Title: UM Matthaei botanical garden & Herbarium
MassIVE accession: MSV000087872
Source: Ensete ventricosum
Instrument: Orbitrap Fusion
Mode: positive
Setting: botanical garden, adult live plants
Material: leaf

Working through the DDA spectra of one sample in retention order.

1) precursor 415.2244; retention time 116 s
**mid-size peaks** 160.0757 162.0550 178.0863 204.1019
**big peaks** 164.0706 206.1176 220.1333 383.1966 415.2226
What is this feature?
Ion C23H31N2O5+, likely [M+H]+ of C23H30N2O5; structure open. Confidence 0.94.
Candidates for C23H30N2O5 [M+H]+, with the chance of each: COC(=O)C1=COC(C)C2CN3CCC4(CNc5c4ccc(OC)c5OC)C3CC12: 0.14 | COC(=O)C1=COC(C)C2CN3CCC4c5cc(OC)c(OC)cc5NC4C3CC12: 0.05 | CCC1CN2CCC3(Nc4cccc(OC)c4C3=O)C2CC1C(=COC)C(=O)OC: 0.03 | not listed: 0.78
Peaks: m/z 160.0757 C10H10NO+ | m/z 162.0550 C9H8NO2+ | m/z 164.0706 C9H10NO2+ | m/z 178.0863 C10H12NO2+ | m/z 204.1019 C12H14NO2+ | m/z 206.1176 C12H16NO2+ | m/z 220.1333 C13H18NO2+ | m/z 383.1966 C22H27N2O4+ | m/z 415.2226 precursor

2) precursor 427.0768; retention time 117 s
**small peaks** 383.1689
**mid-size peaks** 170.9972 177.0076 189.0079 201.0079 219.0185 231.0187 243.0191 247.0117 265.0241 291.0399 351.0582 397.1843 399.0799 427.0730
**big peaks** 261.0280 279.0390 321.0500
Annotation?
No annotation.

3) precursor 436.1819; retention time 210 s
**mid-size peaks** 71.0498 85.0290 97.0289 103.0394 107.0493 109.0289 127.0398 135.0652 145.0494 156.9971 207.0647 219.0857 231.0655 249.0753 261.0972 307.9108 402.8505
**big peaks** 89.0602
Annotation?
Ion C18H30NO11+, likely [M+NH4]+ of C18H26O11; structure open. Likely class: Organooxygen compounds. Confidence 0.96.
Peaks: m/z 71.0498 C4H7O+ | m/z 85.0290 C4H5O2+ | m/z 89.0602 C4H9O2+ | m/z 97.0289 C5H5O2+ | m/z 103.0394 C4H7O3+ | m/z 107.0493 C7H7O+ | m/z 109.0289 C6H5O2+ | m/z 127.0398 C6H7O3+ | m/z 135.0652 C5H11O4+ | m/z 145.0494 C6H9O4+ | m/z 156.9971 C2H5O8+ | m/z 207.0647 C11H11O4+ | m/z 219.0857 C9H15O6+ | m/z 231.0655 C13H11O4+ | m/z 261.0972 C11H17O7+

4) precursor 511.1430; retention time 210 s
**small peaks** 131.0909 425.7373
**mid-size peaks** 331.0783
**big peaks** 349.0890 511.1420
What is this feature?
Composition C21H28NaO13+; not identified further. Confidence 0.93.
Peaks: m/z 331.0783 C15H16NaO7+ | m/z 349.0890 C15H18NaO8+ | m/z 511.1420 precursor

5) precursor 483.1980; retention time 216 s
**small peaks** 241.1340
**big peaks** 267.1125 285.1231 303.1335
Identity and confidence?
Ion C22H31N2O10+, likely [M+H]+ of C22H30N2O10; structure open. Confidence 0.96.
Peaks: m/z 285.1231 C16H17N2O3+ | m/z 303.1335 C16H19N2O4+

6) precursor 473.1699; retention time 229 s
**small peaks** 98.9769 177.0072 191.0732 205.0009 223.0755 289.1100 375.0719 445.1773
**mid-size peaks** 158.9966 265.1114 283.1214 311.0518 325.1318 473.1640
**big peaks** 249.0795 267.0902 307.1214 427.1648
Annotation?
Not annotated.

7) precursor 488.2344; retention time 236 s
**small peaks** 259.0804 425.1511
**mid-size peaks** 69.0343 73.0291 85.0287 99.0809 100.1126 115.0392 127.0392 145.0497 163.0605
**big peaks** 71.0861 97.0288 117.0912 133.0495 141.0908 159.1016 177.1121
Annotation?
Ion C19H38NO13+, likely [M+NH4]+ of C19H34O13; structure open. Likely class: Fatty Acyls. Confidence 0.99.
Peaks: m/z 69.0343 C4H5O+ | m/z 71.0861 C5H11+ | m/z 73.0291 C3H5O2+ | m/z 85.0287 C4H5O2+ | m/z 97.0288 C5H5O2+ | m/z 99.0809 C6H11O+ | m/z 115.0392 C5H7O3+ | m/z 117.0912 C6H13O2+ | m/z 127.0392 C6H7O3+ | m/z 133.0495 C5H9O4+ | m/z 141.0908 C8H13O2+ | m/z 145.0497 C6H9O4+ | m/z 159.1016 C8H15O3+ | m/z 163.0605 C6H11O5+ | m/z 177.1121 C8H17O4+ | m/z 259.0804 C11H15O7+

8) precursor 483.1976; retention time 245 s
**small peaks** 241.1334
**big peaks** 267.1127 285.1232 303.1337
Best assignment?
Ion C22H31N2O10+, likely [M+H]+ of C22H30N2O10; structure open. Confidence 0.96.
Peaks: m/z 241.1334 C15H17N2O+ | m/z 285.1232 C16H17N2O3+ | m/z 303.1337 C16H19N2O4+

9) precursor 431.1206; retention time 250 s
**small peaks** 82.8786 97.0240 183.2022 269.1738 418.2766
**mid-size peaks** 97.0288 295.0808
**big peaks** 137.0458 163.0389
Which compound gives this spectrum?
Ion C19H19N4O8+, likely [M+H]+ of C19H18N4O8; structure open. Confidence 0.98.
Peaks: m/z 97.0288 C5H5O2+ | m/z 137.0458 C5H5N4O+ | m/z 163.0389 C9H7O3+ | m/z 295.0808 C14H15O7+

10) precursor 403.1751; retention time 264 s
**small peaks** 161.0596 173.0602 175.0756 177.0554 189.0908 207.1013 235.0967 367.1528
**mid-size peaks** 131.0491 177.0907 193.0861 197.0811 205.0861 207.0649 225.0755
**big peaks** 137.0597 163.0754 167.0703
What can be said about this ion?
Composition C22H27O7+; not identified further. Confidence 1.00.
Peaks: m/z 131.0491 C9H7O+ | m/z 137.0597 C8H9O2+ | m/z 163.0754 C10H11O2+ | m/z 167.0703 C9H11O3+ | m/z 177.0907 C11H13O2+ | m/z 193.0861 C11H13O3+ | m/z 197.0811 C10H13O4+ | m/z 205.0861 C12H13O3+ | m/z 207.0649 C11H11O4+ | m/z 225.0755 C11H13O5+

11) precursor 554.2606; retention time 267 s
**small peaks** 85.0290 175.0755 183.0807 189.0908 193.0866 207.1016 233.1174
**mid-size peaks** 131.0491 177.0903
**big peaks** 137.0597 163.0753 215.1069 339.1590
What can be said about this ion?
Ion C27H40NO11+, likely [M+NH4]+ of C27H36O11; structure open. Confidence 0.99.
Peaks: m/z 131.0491 C9H7O+ | m/z 137.0597 C8H9O2+ | m/z 163.0753 C10H11O2+ | m/z 177.0903 C11H13O2+ | m/z 215.1069 C14H15O2+

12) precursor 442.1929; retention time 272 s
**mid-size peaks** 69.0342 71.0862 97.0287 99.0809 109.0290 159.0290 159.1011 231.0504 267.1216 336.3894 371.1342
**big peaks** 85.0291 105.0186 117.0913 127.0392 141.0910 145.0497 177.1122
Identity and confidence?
Ion C17H32NO12+, likely [M+NH4]+ of C17H28O12; structure open. Confidence 0.97.
Peaks: m/z 69.0342 C4H5O+ | m/z 71.0862 C5H11+ | m/z 85.0291 C4H5O2+ | m/z 97.0287 C5H5O2+ | m/z 99.0809 C6H11O+ | m/z 105.0186 C3H5O4+ | m/z 109.0290 C6H5O2+ | m/z 117.0913 C6H13O2+ | m/z 127.0392 C6H7O3+ | m/z 141.0910 C8H13O2+ | m/z 145.0497 C6H9O4+ | m/z 159.0290 C6H7O5+ | m/z 159.1011 C8H15O3+ | m/z 177.1122 C8H17O4+ | m/z 231.0504 C9H11O7+ | m/z 267.1216 C14H19O5+ | m/z 371.1342 C17H23O9+

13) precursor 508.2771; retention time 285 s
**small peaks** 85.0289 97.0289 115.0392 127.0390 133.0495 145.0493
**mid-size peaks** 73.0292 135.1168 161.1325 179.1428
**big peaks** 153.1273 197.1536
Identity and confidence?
Ion C23H42NO11+, likely [M+NH4]+ of C23H38O11; structure open. Confidence 0.98.
Peaks: m/z 73.0292 C3H5O2+ | m/z 85.0289 C4H5O2+ | m/z 135.1168 C10H15+ | m/z 145.0493 C6H9O4+ | m/z 153.1273 C10H17O+ | m/z 161.1325 C12H17+ | m/z 179.1428 C12H19O+ | m/z 197.1536 C12H21O2+

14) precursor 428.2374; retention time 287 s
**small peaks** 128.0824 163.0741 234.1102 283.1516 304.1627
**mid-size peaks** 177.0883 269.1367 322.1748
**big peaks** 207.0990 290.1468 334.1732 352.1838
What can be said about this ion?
No confident match or formula.

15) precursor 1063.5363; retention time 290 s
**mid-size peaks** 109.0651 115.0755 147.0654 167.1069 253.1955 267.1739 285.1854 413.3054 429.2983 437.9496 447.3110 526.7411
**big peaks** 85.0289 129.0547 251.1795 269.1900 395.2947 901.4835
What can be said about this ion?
Composition C51H83O23+; not identified further. Likely class: Steroids and steroid derivatives. Confidence 0.92.
Candidates for C51H82O23 [M+H]+, with the chance of each: CC(CCC(=O)C(C)C1C(=O)CC2C3CC=C4CC(OC5OC(CO)C(OC6OC(CO)C(O)C(O)C6O)C(O)C5OC5OC(C)C(O)C(O)C5O)CCC4(C)C3CCC21C)COC1OC(CO)C(O)C(O)C1O: 0.13 | not listed: 0.87
Peaks: m/z 85.0289 C4H5O2+ | m/z 109.0651 C7H9O+ | m/z 115.0755 C6H11O2+ | m/z 129.0547 C6H9O3+ | m/z 147.0654 C6H11O4+ | m/z 167.1069 C10H15O2+ | m/z 251.1795 C19H23+ | m/z 253.1955 C19H25+ | m/z 267.1739 C19H23O+ | m/z 269.1900 C19H25O+ | m/z 285.1854 C19H25O2+ | m/z 395.2947 C27H39O2+ | m/z 413.3054 C27H41O3+ | m/z 429.2983 C27H41O4+ | m/z 447.3110 C27H43O5+

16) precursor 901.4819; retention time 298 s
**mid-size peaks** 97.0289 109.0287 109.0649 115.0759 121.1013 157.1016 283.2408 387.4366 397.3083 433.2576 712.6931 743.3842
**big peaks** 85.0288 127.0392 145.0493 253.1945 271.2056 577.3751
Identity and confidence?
Composition C45H73O18+; not identified further. Likely class: Steroids and steroid derivatives. Confidence 0.99.
Peaks: m/z 85.0288 C4H5O2+ | m/z 97.0289 C5H5O2+ | m/z 109.0287 C6H5O2+ | m/z 109.0649 C7H9O+ | m/z 115.0759 C6H11O2+ | m/z 121.1013 C9H13+ | m/z 127.0392 C6H7O3+ | m/z 145.0493 C6H9O4+ | m/z 157.1016 C12H13+ | m/z 253.1945 C19H25+ | m/z 271.2056 C19H27O+ | m/z 283.2408 C21H31+ | m/z 397.3083 C27H41O2+ | m/z 433.2576 C25H37O6+ | m/z 577.3751 C33H53O8+ | m/z 743.3842 C37H59O15+

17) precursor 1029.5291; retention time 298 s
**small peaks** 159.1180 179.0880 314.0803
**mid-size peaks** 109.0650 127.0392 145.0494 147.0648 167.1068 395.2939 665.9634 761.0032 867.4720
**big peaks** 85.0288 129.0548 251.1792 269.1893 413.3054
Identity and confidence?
Composition C51H81O21+; not identified further. Likely class: Steroids and steroid derivatives. Confidence 0.98.
Candidates, with the chance of each: CC(CCC1(O)OC2CC3C4=CC=C5CC(OC6OC(CO)C(OC7OC(C)C(O)C(O)C7O)C(O)C6OC6OC(C)C(O)C(O)C6O)CCC5(C)C4CCC3(C)C2C1C)COC1OC(CO)C(O)C(O)C1O as [M+H-H2O]+ (in silico): 0.05 | CC1=C(CCC(C)COC2OC(CO)C(O)C(O)C2O)OC2CC3(O)C4CC=C5CC(OC6OC(CO)C(OC7OC(C)C(O)C(O)C7O)C(O)C6OC6OC(C)C(O)C(O)C6O)CCC5(C)C4CCC3(C)C12 as [M+H-H2O]+ (in silico): 0.04 | Cc1c(CCC(C)COC2OC(CO)C(O)C(O)C2O)oc2c1C1(C)CCC3C(CC=C4CC(OC5OC(CO)C(OC6OC(C)C(O)C(O)C6O)C(O)C5OC5OC(C)C(O)C(O)C5O)CCC43C)C1C2 as [M+H]+: 0.04 | not listed: 0.87
Peaks: m/z 85.0288 C4H5O2+ | m/z 109.0650 C7H9O+ | m/z 127.0392 C6H7O3+ | m/z 129.0548 C6H9O3+ | m/z 145.0494 C6H9O4+ | m/z 147.0648 C6H11O4+ | m/z 159.1180 C12H15+ | m/z 167.1068 C10H15O2+ | m/z 251.1792 C19H23+ | m/z 269.1893 C19H25O+ | m/z 395.2939 C27H39O2+ | m/z 413.3054 C27H41O3+ | m/z 867.4720 C45H71O16+

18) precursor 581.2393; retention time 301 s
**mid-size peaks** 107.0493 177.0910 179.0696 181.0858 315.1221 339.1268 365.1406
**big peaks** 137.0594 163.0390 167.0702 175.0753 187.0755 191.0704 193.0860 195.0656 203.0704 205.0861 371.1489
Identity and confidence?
Composition C32H37O10+; not identified further. Confidence 0.94.
Peaks: m/z 107.0493 C7H7O+ | m/z 137.0594 C8H9O2+ | m/z 163.0390 C9H7O3+ | m/z 167.0702 C9H11O3+ | m/z 175.0753 C11H11O2+ | m/z 177.0910 C11H13O2+ | m/z 179.0696 C10H11O3+ | m/z 181.0858 C10H13O3+ | m/z 187.0755 C12H11O2+ | m/z 191.0704 C11H11O3+ | m/z 193.0860 C11H13O3+ | m/z 195.0656 C10H11O4+ | m/z 203.0704 C12H11O3+ | m/z 205.0861 C12H13O3+ | m/z 315.1221 C18H19O5+ | m/z 339.1268 C13H23O10+ | m/z 365.1406 C22H21O5+ | m/z 371.1489 C21H23O6+

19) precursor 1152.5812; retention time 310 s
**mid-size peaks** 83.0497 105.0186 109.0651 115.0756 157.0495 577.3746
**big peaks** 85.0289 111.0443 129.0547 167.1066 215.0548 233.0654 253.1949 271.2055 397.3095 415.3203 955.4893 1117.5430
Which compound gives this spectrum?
Best ion formula, uncertain: C54H90NO25+. Confidence 0.55.
Peaks: m/z 83.0497 C5H7O+ | m/z 85.0289 C4H5O2+ | m/z 105.0186 C3H5O4+ | m/z 109.0651 C7H9O+ | m/z 111.0443 C6H7O2+ | m/z 115.0756 C6H11O2+ | m/z 129.0547 C6H9O3+ | m/z 157.0495 C7H9O4+ | m/z 167.1066 C10H15O2+ | m/z 215.0548 C9H11O6+ | m/z 233.0654 C9H13O7+ | m/z 253.1949 C19H25+ | m/z 271.2055 C19H27O+ | m/z 397.3095 C27H41O2+ | m/z 415.3203 C27H43O3+ | m/z 955.4893 C48H75O19+ | m/z 1117.5430 C54H85O24+

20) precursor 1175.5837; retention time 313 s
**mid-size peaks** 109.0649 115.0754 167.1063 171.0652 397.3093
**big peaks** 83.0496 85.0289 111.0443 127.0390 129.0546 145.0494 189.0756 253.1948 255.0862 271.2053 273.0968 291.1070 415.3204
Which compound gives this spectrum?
Composition C57H91O25+; not identified further. Likely class: Steroids and steroid derivatives. Confidence 0.99.
Peaks: m/z 83.0496 C5H7O+ | m/z 85.0289 C4H5O2+ | m/z 109.0649 C7H9O+ | m/z 111.0443 C6H7O2+ | m/z 115.0754 C6H11O2+ | m/z 127.0390 C6H7O3+ | m/z 129.0546 C6H9O3+ | m/z 145.0494 C6H9O4+ | m/z 167.1063 C10H15O2+ | m/z 171.0652 C8H11O4+ | m/z 189.0756 C8H13O5+ | m/z 253.1948 C19H25+ | m/z 255.0862 C12H15O6+ | m/z 271.2053 C19H27O+ | m/z 273.0968 C12H17O7+ | m/z 291.1070 C12H19O8+ | m/z 397.3093 C27H41O2+ | m/z 415.3204 C27H43O3+

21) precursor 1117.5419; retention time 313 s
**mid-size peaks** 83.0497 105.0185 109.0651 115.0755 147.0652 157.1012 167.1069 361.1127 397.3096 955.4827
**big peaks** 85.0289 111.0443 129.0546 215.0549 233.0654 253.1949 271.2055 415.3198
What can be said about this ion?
Level 3: related to the [M+H-H2O]+ ion of Protodioscin, CC(CCC1(O)OC2CC3C4CC=C5CC(OC6OC(CO)C(OC7OC(C)C(O)C(O)C7O)C(O)C6OC6OC(C)C(O)C(O)C6O)CCC5(C)C4CCC3(C)C2C1C)COC1OC(CO)C(O)C(O)C1O, with +C3H2O3 (+86.0004 Da). Ion formula C54H85O24+. Most simply a malonyl group added, position undetermined. The link is tentative. Co-elutes with 19, which gives this ion as a fragment: possibly formed in the source.
Peaks: m/z 83.0497 C5H7O+ | m/z 85.0289 C4H5O2+ | m/z 109.0651 C7H9O+ | m/z 111.0443 C6H7O2+ | m/z 115.0755 C6H11O2+ | m/z 129.0546 C6H9O3+ | m/z 147.0652 C6H11O4+ | m/z 157.1012 C12H13+ | m/z 167.1069 C10H15O2+ | m/z 215.0549 C9H11O6+ | m/z 233.0654 C9H13O7+ | m/z 253.1949 C19H25+ | m/z 271.2055 C19H27O+ | m/z 361.1127 C15H21O10+ | m/z 397.3096 C27H41O2+ | m/z 415.3198 C27H43O3+

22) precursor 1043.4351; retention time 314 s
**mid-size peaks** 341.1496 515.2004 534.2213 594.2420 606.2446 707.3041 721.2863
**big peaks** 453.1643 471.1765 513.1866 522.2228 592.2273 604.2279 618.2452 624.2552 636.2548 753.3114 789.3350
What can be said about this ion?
No annotation.

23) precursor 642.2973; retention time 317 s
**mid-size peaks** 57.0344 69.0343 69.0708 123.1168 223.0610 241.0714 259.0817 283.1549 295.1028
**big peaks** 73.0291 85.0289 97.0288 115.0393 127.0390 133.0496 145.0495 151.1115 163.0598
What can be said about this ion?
Ion C27H48NO16+, likely [M+NH4]+ of C27H44O16; structure open. Confidence 0.99.
Peaks: m/z 57.0344 C3H5O+ | m/z 69.0343 C4H5O+ | m/z 69.0708 C5H9+ | m/z 73.0291 C3H5O2+ | m/z 85.0289 C4H5O2+ | m/z 97.0288 C5H5O2+ | m/z 115.0393 C5H7O3+ | m/z 123.1168 C9H15+ | m/z 127.0390 C6H7O3+ | m/z 133.0496 C5H9O4+ | m/z 145.0495 C6H9O4+ | m/z 151.1115 C10H15O+ | m/z 163.0598 C6H11O5+ | m/z 223.0610 C11H11O5+ | m/z 241.0714 C11H13O6+ | m/z 259.0817 C11H15O7+ | m/z 283.1549 C15H23O5+ | m/z 295.1028 C11H19O9+

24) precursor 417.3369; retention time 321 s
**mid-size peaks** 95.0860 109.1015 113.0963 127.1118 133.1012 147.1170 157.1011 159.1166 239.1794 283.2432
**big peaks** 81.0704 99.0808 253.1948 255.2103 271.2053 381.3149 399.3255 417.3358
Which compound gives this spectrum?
Composition C27H45O3+; not identified further. Likely class: Steroids and steroid derivatives. Confidence 1.00.
Peaks: m/z 81.0704 C6H9+ | m/z 95.0860 C7H11+ | m/z 99.0808 C6H11O+ | m/z 109.1015 C8H13+ | m/z 113.0963 C7H13O+ | m/z 127.1118 C8H15O+ | m/z 133.1012 C10H13+ | m/z 147.1170 C11H15+ | m/z 157.1011 C12H13+ | m/z 159.1166 C12H15+ | m/z 255.2103 C19H27+ | m/z 271.2053 C19H27O+ | m/z 283.2432 C21H31+ | m/z 381.3149 C27H41O+ | m/z 399.3255 C27H43O2+ | m/z 417.3358 precursor

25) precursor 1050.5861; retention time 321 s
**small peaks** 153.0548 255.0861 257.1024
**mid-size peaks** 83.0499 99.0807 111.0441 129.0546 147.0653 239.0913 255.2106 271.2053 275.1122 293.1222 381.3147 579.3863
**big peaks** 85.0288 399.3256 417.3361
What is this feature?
Ion C51H88NO21+, likely [M+NH4]+ of C51H84O21; structure open. Likely class: Steroids and steroid derivatives. Confidence 0.99.
Candidates for C51H84O21 [M+NH4]+, with the chance of each: CC(CCC1OC2CC3C4CC=C5CC(OC6OC(CO)C(OC7OC(C)C(O)C(O)C7O)C(O)C6OC6OC(C)C(O)C(O)C6O)CCC5(C)C4CCC3(C)C2C1C)COC1OC(CO)C(O)C(O)C1O: 0.18 | CC(CO)CCC1(O)OC2CC3C4CC=C5CC(OC6OC(CO)C(OC7OC(C)C(OC8OC(C)C(O)C(O)C8O)C(O)C7O)C(O)C6OC6OC(C)C(O)C(O)C6O)CCC5(C)C4CCC3(C)C2C1C: 0.10 | CC1=C(CCC(C)COC2OC(CO)C(O)C(O)C2O)OC2CC3C4CCC5CC(OC6OC(COC7OC(C)C(O)C(O)C7O)C(O)C(O)C6OC6OC(C)C(O)C(O)C6O)CCC5(C)C4CCC3(C)C12: 0.07 | CC(CCC(=O)C(C)C1CCC2C3CC=C4CC(OC5OC(CO)C(OC6OC(C)C(O)C(O)C6O)C(O)C5OC5OC(C)C(O)C(O)C5O)CCC4(C)C3CCC12C)COC1OC(CO)C(O)C(O)C1O (in silico): 0.04 | not listed: 0.61
Peaks: m/z 83.0499 C5H7O+ | m/z 85.0288 C4H5O2+ | m/z 99.0807 C6H11O+ | m/z 111.0441 C6H7O2+ | m/z 129.0546 C6H9O3+ | m/z 147.0653 C6H11O4+ | m/z 153.0548 C8H9O3+ | m/z 239.0913 C12H15O5+ | m/z 255.2106 C19H27+ | m/z 257.1024 C12H17O6+ | m/z 271.2053 C19H27O+ | m/z 275.1122 C12H19O7+ | m/z 293.1222 C12H21O8+ | m/z 381.3147 C27H41O+ | m/z 399.3256 C27H43O2+ | m/z 417.3361 C27H45O3+ | m/z 579.3863 C33H55O8+

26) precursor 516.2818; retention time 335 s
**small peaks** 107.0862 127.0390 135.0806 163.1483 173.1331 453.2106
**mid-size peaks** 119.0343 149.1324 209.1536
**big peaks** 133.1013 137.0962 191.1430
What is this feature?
Ion C25H42NO10+, likely [M+NH4]+ of C25H38O10; structure open. Likely class: Fatty Acyls. Confidence 0.96.
Peaks: m/z 119.0343 C4H7O4+ | m/z 133.1013 C10H13+ | m/z 137.0962 C9H13O+ | m/z 149.1324 C11H17+ | m/z 173.1331 C13H17+ | m/z 191.1430 C13H19O+ | m/z 209.1536 C13H21O2+

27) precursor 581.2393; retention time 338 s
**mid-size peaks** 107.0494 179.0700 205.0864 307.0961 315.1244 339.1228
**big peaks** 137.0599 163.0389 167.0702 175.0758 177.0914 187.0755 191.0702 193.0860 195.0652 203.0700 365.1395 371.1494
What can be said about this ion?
Composition C32H37O10+; not identified further. Confidence 0.94.
Peaks: m/z 107.0494 C7H7O+ | m/z 137.0599 C8H9O2+ | m/z 163.0389 C9H7O3+ | m/z 167.0702 C9H11O3+ | m/z 175.0758 C11H11O2+ | m/z 177.0914 C11H13O2+ | m/z 179.0700 C10H11O3+ | m/z 187.0755 C12H11O2+ | m/z 191.0702 C11H11O3+ | m/z 193.0860 C11H13O3+ | m/z 195.0652 C10H11O4+ | m/z 203.0700 C12H11O3+ | m/z 205.0864 C12H13O3+ | m/z 307.0961 C19H15O4+ | m/z 315.1244 C18H19O5+ | m/z 339.1228 C20H19O5+ | m/z 365.1395 C22H21O5+ | m/z 371.1494 C21H23O6+

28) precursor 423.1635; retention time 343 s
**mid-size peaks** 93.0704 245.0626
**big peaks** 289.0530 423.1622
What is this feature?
Ion C19H28NaO9+, likely [M+Na]+ of C19H28O9; structure open. Likely class: Prenol lipids. Confidence 0.97.
Peaks: m/z 93.0704 C7H9+ | m/z 245.0626 C8H14NaO7+ | m/z 289.0530 C9H14NaO9+ | m/z 423.1622 precursor

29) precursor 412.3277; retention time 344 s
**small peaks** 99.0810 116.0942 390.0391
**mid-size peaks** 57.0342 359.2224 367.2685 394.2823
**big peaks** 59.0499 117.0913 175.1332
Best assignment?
Ion C20H46NO7+, likely [M+NH4]+ of C20H42O7; structure open. Likely class: Organooxygen compounds. Confidence 0.97.
Candidates for C20H42O7 [M+NH4]+, with the chance of each: CCOC(C)COC(C)COC(C)COC(C)COC(C)COC(C)CO: 0.24 | CCOCC(C)OCC(C)OCC(C)OCC(C)OCC(C)OCC(C)O: 0.20 | not listed: 0.56
Peaks: m/z 57.0342 C3H5O+ | m/z 59.0499 C3H7O+ | m/z 99.0810 C6H11O+ | m/z 117.0913 C6H13O2+ | m/z 175.1332 C9H19O3+ | m/z 367.2685 C18H39O7+
